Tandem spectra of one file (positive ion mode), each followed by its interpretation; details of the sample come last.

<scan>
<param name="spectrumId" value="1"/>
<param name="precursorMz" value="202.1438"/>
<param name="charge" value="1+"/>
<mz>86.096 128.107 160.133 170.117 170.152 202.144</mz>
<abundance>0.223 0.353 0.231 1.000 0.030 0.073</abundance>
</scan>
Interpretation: Likely formula C10H19NO3 ([M+H]+, ion C10H20NO3+). Likely class: Carboxylic acids and derivatives. (p = 0.99). Observed at 5.3 min.
Assigned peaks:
- 202.144 = C10H20NO3+ (precursor)
- 170.117 = C9H16NO2+
- 160.133 = C8H18NO2+
- 128.107 = C7H14NO+
- 86.096 = C5H12N+

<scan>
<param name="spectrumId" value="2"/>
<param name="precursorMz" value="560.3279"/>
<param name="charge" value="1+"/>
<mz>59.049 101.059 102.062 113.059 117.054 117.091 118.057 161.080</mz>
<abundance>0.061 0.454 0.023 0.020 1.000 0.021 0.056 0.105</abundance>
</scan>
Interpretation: Likely formula C24H46O13 ([M+NH4]+, ion C24H50NO13+). Likely class: Carboxylic acids and derivatives. (p = 0.99). Observed at 5.7 min.
Assigned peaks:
- 161.080 = C7H13O4+
- 117.054 = C5H9O3+
- 101.059 = C5H9O2+
- 59.049 = C3H7O+
Structure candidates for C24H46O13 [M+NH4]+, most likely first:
- CCOC(=O)CCOCCOCCOCCOCCOCCOCCOCCOCCOCC(=O)OC: 0.10
- COC(=O)CCCOCCOCCOCCOCCOCCOCCOCCOCCOCC(=O)OC (in silico): 0.04
- COC(=O)COCCOCCOCCOCCOCCOCCOCCOCCOCCOCC(C)=O (in silico): 0.03
- none of these: 0.83

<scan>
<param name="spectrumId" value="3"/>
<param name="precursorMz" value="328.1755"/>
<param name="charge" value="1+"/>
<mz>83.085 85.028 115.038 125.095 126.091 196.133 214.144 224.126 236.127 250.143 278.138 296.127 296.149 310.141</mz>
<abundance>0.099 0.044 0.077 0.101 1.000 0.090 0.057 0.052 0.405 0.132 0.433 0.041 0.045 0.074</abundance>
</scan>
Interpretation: The ion is C16H26NO6+. (p = 0.96). Observed at 5.6 min.
Assigned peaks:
- 296.149 = C15H22NO5+
- 278.138 = C15H20NO4+
- 250.143 = C14H20NO3+
- 236.127 = C13H18NO3+
- 224.126 = C12H18NO3+
- 214.144 = C11H20NO3+
- 196.133 = C11H18NO2+
- 126.091 = C7H12NO+
- 125.095 = C8H13O+
- 115.038 = C5H7O3+
- 85.028 = C4H5O2+
- 83.085 = C6H11+

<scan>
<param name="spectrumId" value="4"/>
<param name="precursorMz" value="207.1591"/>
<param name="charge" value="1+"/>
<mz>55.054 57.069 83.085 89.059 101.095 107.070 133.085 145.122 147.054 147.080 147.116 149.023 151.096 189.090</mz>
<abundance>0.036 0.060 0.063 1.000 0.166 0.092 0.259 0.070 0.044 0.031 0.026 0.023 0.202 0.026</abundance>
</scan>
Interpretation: Best structure, with high confidence: Triethylene glycol monobutyl ether, CCCCOCCOCCOCCO (C10H22O4, [M+H]+). Likely class: Organooxygen compounds. (p = 0.96). Observed at 4.7 min.
Assigned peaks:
- 151.096 = C6H15O4+ from *OCCOCCOCCO
- 145.122 = C8H17O2+ from *CCOCCOCCCC
- 133.085 = C6H13O3+ from *CCOCCOCCO
- 107.070 = C4H11O3+ from *OCCOCCO
- 101.095 = C6H13O+ from *CCOCCCC
- 89.059 = C4H9O2+ from *CCOCCO
- 83.085 = C6H11+
- 57.069 = C4H9+ from *CCCC
Structure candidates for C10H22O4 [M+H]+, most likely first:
- Triethylene glycol monobutyl ether, CCCCOCCOCCOCCO: 0.96
- none of these: 0.04

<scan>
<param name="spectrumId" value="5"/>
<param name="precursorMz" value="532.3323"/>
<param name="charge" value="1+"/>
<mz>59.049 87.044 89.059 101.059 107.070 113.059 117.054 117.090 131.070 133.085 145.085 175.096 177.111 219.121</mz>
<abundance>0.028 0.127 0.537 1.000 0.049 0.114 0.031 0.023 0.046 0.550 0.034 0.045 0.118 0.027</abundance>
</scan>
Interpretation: Likely formula C23H46O12 ([M+NH4]+, ion C23H50NO12+). (p = 0.95). Observed at 5.0 min.
Assigned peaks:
- 177.111 = C8H17O4+
- 175.096 = C8H15O4+
- 133.085 = C6H13O3+
- 131.070 = C6H11O3+
- 113.059 = C6H9O2+
- 107.070 = C4H11O3+
- 101.059 = C5H9O2+
- 89.059 = C4H9O2+
- 87.044 = C4H7O2+
Structure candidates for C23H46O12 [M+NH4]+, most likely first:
- COC(=O)CCCOCCOCCOCCOCCOCCOCCOCCOCCOCCO (in silico): 0.04
- CCOC(=O)CCOCCOCCOCCOCCOCCOCCOCCOCCOCCO: 0.04
- OCCOCCOCCOCCOCCOCCOCCOCCOCCOCCOCC1CO1: 0.03
- none of these: 0.89

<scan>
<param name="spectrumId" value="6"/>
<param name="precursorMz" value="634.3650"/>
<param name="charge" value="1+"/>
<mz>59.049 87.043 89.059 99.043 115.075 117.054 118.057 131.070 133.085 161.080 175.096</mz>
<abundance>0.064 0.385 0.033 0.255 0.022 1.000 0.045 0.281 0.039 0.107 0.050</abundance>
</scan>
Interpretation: Likely formula C27H52O15 ([M+NH4]+, ion C27H56NO15+). Likely class: Carboxylic acids and derivatives. (p = 0.98). Observed at 5.6 min.
Assigned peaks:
- 175.096 = C8H15O4+
- 161.080 = C7H13O4+
- 131.070 = C6H11O3+
- 117.054 = C5H9O3+
- 99.043 = C5H7O2+
- 87.043 = C4H7O2+
- 59.049 = C3H7O+
Structure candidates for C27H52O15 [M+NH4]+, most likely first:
- COC(=O)CCOCCOCCOCCOCCOCCOCCOCCOCCOCCOCCOCCC(=O)O: 0.23
- COC(=O)CCOCCOCCOCCOCCOCCOCCOCCOCCOCCOCCOCC(=O)OC: 0.20
- CC(=O)OCCOCCOCCOCCOCCOCCOCCOCCOCCOCCOCCOCCC(=O)O: 0.06
- none of these: 0.51

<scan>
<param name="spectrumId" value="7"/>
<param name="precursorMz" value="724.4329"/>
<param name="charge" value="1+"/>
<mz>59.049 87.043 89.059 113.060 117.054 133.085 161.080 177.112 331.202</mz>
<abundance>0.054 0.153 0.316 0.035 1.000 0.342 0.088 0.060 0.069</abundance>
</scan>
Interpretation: Likely formula C31H62O17 ([M+NH4]+, ion C31H66NO17+). Likely class: Carboxylic acids and derivatives. (p = 0.96). Observed at 5.0 min.
Assigned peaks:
- 177.112 = C8H17O4+
- 161.080 = C7H13O4+
- 133.085 = C6H13O3+
- 117.054 = C5H9O3+
- 89.059 = C4H9O2+
- 87.043 = C4H7O2+
- 59.049 = C3H7O+
Structure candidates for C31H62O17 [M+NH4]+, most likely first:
- COC(=O)COCCOCCOCCOCCOCCOCCOCCOCCOCCOCCOCCOCCOCCOCCO: 0.44
- O=C(O)CCOCCOCCOCCOCCOCCOCCOCCOCCOCCOCCOCCOCCOCCOCCO: 0.09
- none of these: 0.47

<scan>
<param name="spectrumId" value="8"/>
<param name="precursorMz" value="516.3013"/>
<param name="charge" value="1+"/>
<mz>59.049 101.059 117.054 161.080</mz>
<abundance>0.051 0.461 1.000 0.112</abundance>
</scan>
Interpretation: Likely formula C22H42O12 ([M+NH4]+, ion C22H46NO12+). Likely class: Carboxylic acids and derivatives. (p = 0.98). Observed at 5.6 min.
Assigned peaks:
- 161.080 = C7H13O4+
- 117.054 = C5H9O3+
- 101.059 = C5H9O2+
- 59.049 = C3H7O+
Structure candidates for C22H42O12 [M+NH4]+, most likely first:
- CCOC(=O)CCOCCOCCOCCOCCOCCOCCOCCOCC(=O)OC: 0.06
- COC(=O)COCCOCCOCCOCCOCCOCCOCCOCCOCC(C)=O (in silico): 0.05
- COC(=O)CCCOCCOCCOCCOCCOCCOCCOCCOCC(=O)OC (in silico): 0.03
- none of these: 0.86

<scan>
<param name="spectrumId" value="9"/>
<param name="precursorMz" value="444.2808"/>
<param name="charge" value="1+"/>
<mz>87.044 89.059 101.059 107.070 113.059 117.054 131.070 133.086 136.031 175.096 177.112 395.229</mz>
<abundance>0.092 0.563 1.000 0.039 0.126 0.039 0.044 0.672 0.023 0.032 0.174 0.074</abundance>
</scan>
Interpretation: Likely formula C19H38O10 ([M+NH4]+, ion C19H42NO10+). (p = 0.99). Observed at 4.6 min.
Assigned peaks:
- 177.112 = C8H17O4+
- 133.086 = C6H13O3+
- 131.070 = C6H11O3+
- 113.059 = C6H9O2+
- 101.059 = C5H9O2+
- 89.059 = C4H9O2+
- 87.044 = C4H7O2+
Structure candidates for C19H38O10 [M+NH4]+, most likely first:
- COC(=O)CCCOCCOCCOCCOCCOCCOCCOCCO (in silico): 0.07
- CCOC(=O)CCOCCOCCOCCOCCOCCOCCOCCO: 0.06
- none of these: 0.87

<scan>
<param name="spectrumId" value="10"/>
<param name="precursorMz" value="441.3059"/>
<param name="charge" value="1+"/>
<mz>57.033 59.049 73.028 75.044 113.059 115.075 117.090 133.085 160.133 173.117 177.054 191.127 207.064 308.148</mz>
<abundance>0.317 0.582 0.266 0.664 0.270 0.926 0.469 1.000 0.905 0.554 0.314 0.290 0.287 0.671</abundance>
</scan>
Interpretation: Likely formula C21H44O9 ([M+H]+, ion C21H45O9+). (p = 0.94). Observed at 5.3 min.
Assigned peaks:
- 191.127 = C9H19O4+
- 177.054 = C10H9O3+
- 173.117 = C9H17O3+
- 133.085 = C6H13O3+
- 117.090 = C6H13O2+
- 115.075 = C6H11O2+
- 113.059 = C6H9O2+
- 75.044 = C3H7O2+
- 73.028 = C3H5O2+
- 59.049 = C3H7O+
- 57.033 = C3H5O+

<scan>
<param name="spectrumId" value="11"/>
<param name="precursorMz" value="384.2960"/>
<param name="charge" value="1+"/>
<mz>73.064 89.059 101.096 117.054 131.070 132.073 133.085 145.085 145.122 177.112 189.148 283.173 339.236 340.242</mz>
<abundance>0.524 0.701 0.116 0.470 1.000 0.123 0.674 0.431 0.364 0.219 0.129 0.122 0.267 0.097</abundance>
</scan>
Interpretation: Likely formula C18H38O7 ([M+NH4]+, ion C18H42NO7+). Likely class: Organooxygen compounds. (p = 0.92). Observed at 5.5 min.
Assigned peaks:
- 339.236 = C16H35O7+
- 283.173 = C12H27O7+
- 189.148 = C10H21O3+
- 177.112 = C8H17O4+
- 145.122 = C8H17O2+
- 145.085 = C7H13O3+
- 133.085 = C6H13O3+
- 131.070 = C6H11O3+
- 117.054 = C5H9O3+
- 101.096 = C6H13O+
- 89.059 = C4H9O2+
- 73.064 = C4H9O+
Structure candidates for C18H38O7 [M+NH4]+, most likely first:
- CCCCOCCOCCOCCOCCOCCOCCOCC: 0.20
- none of these: 0.80

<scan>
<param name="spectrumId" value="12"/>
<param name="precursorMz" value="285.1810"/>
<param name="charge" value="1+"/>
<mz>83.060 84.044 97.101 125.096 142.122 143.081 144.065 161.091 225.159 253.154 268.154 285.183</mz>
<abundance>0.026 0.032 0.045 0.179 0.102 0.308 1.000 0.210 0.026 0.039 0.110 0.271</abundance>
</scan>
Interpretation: Likely formula C14H24N2O4 ([M+H]+, ion C14H25N2O4+). Likely class: Carboxylic acids and derivatives. (p = 0.82). Observed at 5.4 min.
Assigned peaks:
- 268.154 = C14H22NO4+
- 161.091 = C6H13N2O3+
- 144.065 = C6H10NO3+
- 143.081 = C6H11N2O2+
- 142.122 = C8H16NO+
- 125.096 = C8H13O+
- 97.101 = C7H13+
Structure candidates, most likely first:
- CCCCCC=CC(=O)NC(CCC(N)=O)C(=O)OC as [M+H]+ (in silico): 0.15
- CCCCCC(O)CC(=O)NC(CCC(N)=O)C(=O)OC as [M+H-H2O]+ (in silico): 0.05
- none of these: 0.80

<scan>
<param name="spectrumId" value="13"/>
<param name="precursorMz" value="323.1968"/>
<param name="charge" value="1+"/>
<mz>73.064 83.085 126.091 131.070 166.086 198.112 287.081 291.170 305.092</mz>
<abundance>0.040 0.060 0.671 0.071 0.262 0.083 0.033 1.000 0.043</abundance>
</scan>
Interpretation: The ion is C17H27N2O4+. (p = 0.96). Observed at 5.5 min.
Assigned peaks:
- 291.170 = C16H23N2O3+
- 198.112 = C10H16NO3+
- 166.086 = C9H12NO2+
- 131.070 = C6H11O3+
- 126.091 = C7H12NO+
- 83.085 = C6H11+

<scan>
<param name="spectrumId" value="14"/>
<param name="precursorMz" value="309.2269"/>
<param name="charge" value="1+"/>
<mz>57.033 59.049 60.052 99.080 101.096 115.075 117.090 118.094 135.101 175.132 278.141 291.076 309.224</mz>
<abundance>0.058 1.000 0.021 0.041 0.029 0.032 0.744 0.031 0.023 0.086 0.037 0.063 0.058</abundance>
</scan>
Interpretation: Likely formula C15H32O6 ([M+H]+, ion C15H33O6+). Likely class: Organooxygen compounds. (p = 0.98). Observed at 5.0 min.
Assigned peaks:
- 309.224 = C15H33O6+ (precursor)
- 175.132 = C9H19O3+
- 117.090 = C6H13O2+
- 99.080 = C6H11O+
- 59.049 = C3H7O+
- 57.033 = C3H5O+
Structure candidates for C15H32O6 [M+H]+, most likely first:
- PPG (5), CC(O)COC(C)COC(C)COC(C)COC(C)CO: 0.30
- CC(O)COCC(C)OC(C)COCC(C)OC(C)CO: 0.04
- CC(O)COC(C)COCC(C)OCC(C)OCC(C)O: 0.04
- none of these: 0.62

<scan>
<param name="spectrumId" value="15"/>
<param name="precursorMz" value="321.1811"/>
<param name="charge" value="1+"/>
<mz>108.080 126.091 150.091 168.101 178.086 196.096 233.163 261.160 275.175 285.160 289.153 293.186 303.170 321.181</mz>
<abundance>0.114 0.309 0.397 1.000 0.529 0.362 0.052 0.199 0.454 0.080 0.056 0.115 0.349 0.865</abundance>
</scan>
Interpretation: The ion is C17H25N2O4+. (p = 1.00). Observed at 5.2 min.
Assigned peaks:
- 321.181 = C17H25N2O4+ (precursor)
- 303.170 = C17H23N2O3+
- 293.186 = C16H25N2O3+
- 289.153 = C16H21N2O3+
- 275.175 = C16H23N2O2+
- 233.163 = C14H21N2O+
- 196.096 = C10H14NO3+
- 178.086 = C10H12NO2+
- 168.101 = C9H14NO2+
- 150.091 = C9H12NO+
- 126.091 = C7H12NO+
- 108.080 = C7H10N+

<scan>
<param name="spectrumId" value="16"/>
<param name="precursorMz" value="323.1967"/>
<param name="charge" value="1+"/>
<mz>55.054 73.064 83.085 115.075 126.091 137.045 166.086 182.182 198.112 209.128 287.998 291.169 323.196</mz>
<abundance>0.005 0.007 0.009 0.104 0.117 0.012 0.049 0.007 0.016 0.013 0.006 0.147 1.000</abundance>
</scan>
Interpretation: The ion is C17H27N2O4+. (p = 0.96). Observed at 5.1 min.
Assigned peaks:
- 323.196 = C17H27N2O4+ (precursor)
- 291.169 = C16H23N2O3+
- 209.128 = C11H17N2O2+
- 198.112 = C10H16NO3+
- 166.086 = C9H12NO2+
- 126.091 = C7H12NO+
- 115.075 = C6H11O2+
- 83.085 = C6H11+
- 73.064 = C4H9O+

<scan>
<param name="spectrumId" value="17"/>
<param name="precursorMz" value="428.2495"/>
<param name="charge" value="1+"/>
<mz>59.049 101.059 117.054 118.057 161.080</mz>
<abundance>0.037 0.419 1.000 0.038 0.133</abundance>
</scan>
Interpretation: Likely formula C18H34O10 ([M+NH4]+, ion C18H38NO10+). (p = 0.94). Observed at 5.4 min.
Assigned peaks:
- 161.080 = C7H13O4+
- 117.054 = C5H9O3+
- 101.059 = C5H9O2+
Structure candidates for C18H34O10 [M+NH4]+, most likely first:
- COC(=O)COCCOCCOCCOCCOCCOCCOCC(C)=O (in silico): 0.07
- CCOC(=O)CCOCCOCCOCCOCCOCCOCC(=O)OC: 0.06
- none of these: 0.87

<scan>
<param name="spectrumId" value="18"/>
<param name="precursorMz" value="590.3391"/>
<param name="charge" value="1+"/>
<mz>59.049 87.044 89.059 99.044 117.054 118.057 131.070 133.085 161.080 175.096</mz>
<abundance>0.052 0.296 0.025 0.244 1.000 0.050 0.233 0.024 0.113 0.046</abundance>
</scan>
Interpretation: Likely formula C25H48O14 ([M+NH4]+, ion C25H52NO14+). Likely class: Carboxylic acids and derivatives. (p = 0.97). Observed at 5.5 min.
Assigned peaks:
- 175.096 = C8H15O4+
- 161.080 = C7H13O4+
- 131.070 = C6H11O3+
- 117.054 = C5H9O3+
- 99.044 = C5H7O2+
- 87.044 = C4H7O2+
- 59.049 = C3H7O+
Structure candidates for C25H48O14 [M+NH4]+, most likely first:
- COC(=O)CCOCCOCCOCCOCCOCCOCCOCCOCCOCCOCCC(=O)O: 0.26
- CC(=O)OCCOCCOCCOCCOCCOCCOCCOCCOCCOCCOCCC(=O)O: 0.05
- COC(=O)CCOCCOCCOCCOCCOCCOCCOCCOCCOCCOCC(=O)OC: 0.03
- none of these: 0.66

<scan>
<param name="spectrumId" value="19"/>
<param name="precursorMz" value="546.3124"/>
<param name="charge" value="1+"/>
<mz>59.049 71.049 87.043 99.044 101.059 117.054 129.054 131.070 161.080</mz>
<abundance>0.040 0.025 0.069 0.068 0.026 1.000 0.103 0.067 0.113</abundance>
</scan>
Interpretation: Likely formula C23H44O13 ([M+NH4]+, ion C23H48NO13+). Likely class: Carboxylic acids and derivatives. (p = 0.96). Observed at 5.4 min.
Assigned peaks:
- 161.080 = C7H13O4+
- 131.070 = C6H11O3+
- 129.054 = C6H9O3+
- 117.054 = C5H9O3+
- 99.044 = C5H7O2+
- 87.043 = C4H7O2+
- 59.049 = C3H7O+
Structure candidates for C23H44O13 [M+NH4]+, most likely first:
- COC(=O)CCOCCOCCOCCOCCOCCOCCOCCOCCOCCC(=O)O: 0.18
- COC(=O)CCOCCOCCOCCOCCOCCOCCOCCOCCOCC(=O)OC: 0.06
- none of these: 0.76

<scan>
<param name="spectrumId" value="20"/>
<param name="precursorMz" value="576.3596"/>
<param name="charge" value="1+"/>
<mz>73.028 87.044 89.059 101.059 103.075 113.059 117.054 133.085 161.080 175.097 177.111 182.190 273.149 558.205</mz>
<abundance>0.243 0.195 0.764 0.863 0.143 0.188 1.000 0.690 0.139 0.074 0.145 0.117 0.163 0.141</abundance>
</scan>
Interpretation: Likely formula C25H50O13 ([M+NH4]+, ion C25H54NO13+). (p = 0.94). Observed at 5.1 min.
Assigned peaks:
- 182.190 = C12H24N+
- 177.111 = C8H17O4+
- 161.080 = C7H13O4+
- 133.085 = C6H13O3+
- 117.054 = C5H9O3+
- 113.059 = C6H9O2+
- 103.075 = C5H11O2+
- 101.059 = C5H9O2+
- 89.059 = C4H9O2+
- 87.044 = C4H7O2+
- 73.028 = C3H5O2+
Structure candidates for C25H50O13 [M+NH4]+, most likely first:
- CCOC(=O)CCOCCOCCOCCOCCOCCOCCOCCOCCOCCOCCO: 0.46
- CCOCCOCCOCCOCCOCCOCCOCCOCCOCCOCCOCC(=O)OC: 0.11
- none of these: 0.43

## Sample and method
Source given for the study: environmental samples
MS platform: LTQ Orbitrap Elite
Preparation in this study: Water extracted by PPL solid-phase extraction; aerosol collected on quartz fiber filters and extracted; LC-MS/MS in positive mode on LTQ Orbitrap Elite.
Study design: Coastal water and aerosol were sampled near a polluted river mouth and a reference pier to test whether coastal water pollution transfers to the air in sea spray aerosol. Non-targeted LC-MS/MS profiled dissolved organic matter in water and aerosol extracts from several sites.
Sample metadata: latitude and longitude as deposited: 32.55 N, 117.08 W; method: LC-MS/MS positive mode, LTQ Orbitrap Elite; material: seawater or river water; setting: river water (Tijuana River); site: Tijuana River; extract: PPL solid-phase extraction
Title: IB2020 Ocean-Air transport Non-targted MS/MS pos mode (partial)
